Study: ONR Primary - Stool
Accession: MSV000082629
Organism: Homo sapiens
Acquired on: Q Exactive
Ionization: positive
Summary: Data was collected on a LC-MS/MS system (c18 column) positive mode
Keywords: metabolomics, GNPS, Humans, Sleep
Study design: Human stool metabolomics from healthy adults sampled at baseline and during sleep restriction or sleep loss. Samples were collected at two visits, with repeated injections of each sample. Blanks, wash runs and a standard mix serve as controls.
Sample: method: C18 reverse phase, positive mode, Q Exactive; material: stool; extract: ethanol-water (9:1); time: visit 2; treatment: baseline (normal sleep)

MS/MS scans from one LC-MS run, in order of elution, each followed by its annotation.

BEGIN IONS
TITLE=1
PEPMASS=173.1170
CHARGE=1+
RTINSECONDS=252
55.0546 9 C4H7+ (loss of C5H10O3)
56.0580 2
57.0340 19 C3H5O+ (loss of C6H12O2)
59.0495 6 C3H7O+ (loss of C6H10O2)
67.0546 88 C5H7+ (loss of C4H10O3)
71.0494 6 C4H7O+ (loss of C5H10O2)
71.0858 36 C5H11+ (loss of C4H6O3)
79.0541 3
81.0700 16 C6H9+ (loss of C3H8O3)
83.0857 10 C6H11+ (loss of C3H6O3)
85.0648 5 C5H9O+ (loss of C4H8O2)
91.0540 12 C7H7+ (loss of C2H10O3)
93.0697 7 C7H9+ (loss of C2H8O3)
95.0853 8 C7H11+ (loss of C2H6O3)
97.0646 2
99.0804 26 C6H11O+ (loss of C3H6O2)
103.0542 5 C8H7+ (loss of CH10O3)
105.0698 14 C8H9+ (loss of CH8O3)
109.1012 100 C8H13+ (loss of CH2O2 + H2O)
110.1044 3
115.0542 11
117.0698 25
117.0909 13 C6H13O2+ (loss of C3H4O)
119.0854 15 C9H11+ (loss of 3 H2O)
129.0695 7
130.0773 6
131.0855 90
137.0960 3
143.0853 6
145.0649 20
145.1012 60
155.0851 8
155.1062 6 C9H15O2+ (loss of H2O)
158.0729 11
158.1092 18
173.1173 27 precursor
END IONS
Composition C9H17O3+; not identified further.

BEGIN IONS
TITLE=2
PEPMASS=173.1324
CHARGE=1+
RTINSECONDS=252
55.0547 3 C4H7+ (loss of C9H10)
57.0340 6
59.0496 2
67.0545 44 C5H7+ (loss of C8H10)
71.0495 2
71.0858 13 C5H11+ (loss of C8H6)
79.0543 2
81.0701 10 C6H9+ (loss of C7H8)
83.0855 4 C6H11+ (loss of C7H6)
85.0648 2
91.0542 6 C7H7+ (loss of C6H10)
93.0698 2
95.0489 1
95.0855 3 C7H11+ (loss of C6H6)
99.0804 10
105.0698 6 C8H9+ (loss of C5H8)
109.1011 53 C8H13+ (loss of C5H4)
110.1044 2
111.0801 2
115.0539 4 C9H7+ (loss of C4H10)
117.0699 14 C9H9+ (loss of C4H8)
117.0909 2
119.0854 6 C9H11+ (loss of C4H6)
129.0694 2
130.0771 2
131.0489 2
131.0855 53 C10H11+ (loss of C3H6)
132.0889 4
143.0852 4 C11H11+ (loss of C2H6)
144.0927 1
145.0650 9
145.1010 41 C11H13+ (loss of C2H4)
155.0854 4
158.0724 8
158.1090 11 C12H14+•
173.1322 100 precursor
END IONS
Composition C13H17+; not identified further.

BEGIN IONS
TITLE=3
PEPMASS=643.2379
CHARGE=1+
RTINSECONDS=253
65.0943 1
94.0371 1
95.0763 1
108.0532 1
109.0647 2
126.0918 1
137.0592 3
145.0651 5 C10H9O+
165.0545 2
167.0703 100 C9H11O3+
168.0742 3
173.0596 24 C11H9O2+
177.0548 2
180.1031 2
181.0495 40 C9H9O4+
190.0618 2
191.0699 21 C11H11O3+
203.0708 1
205.0858 8 C12H13O3+
210.1127 2
219.1012 2
225.0758 2
233.0806 10 C13H13O4+
235.0964 3
335.1974 1
387.1435 11 C21H23O7+
417.1545 31 C22H25O8+
418.1594 2
END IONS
Ion C33H39O13+, likely [M+H]+ of C33H38O13; structure open.
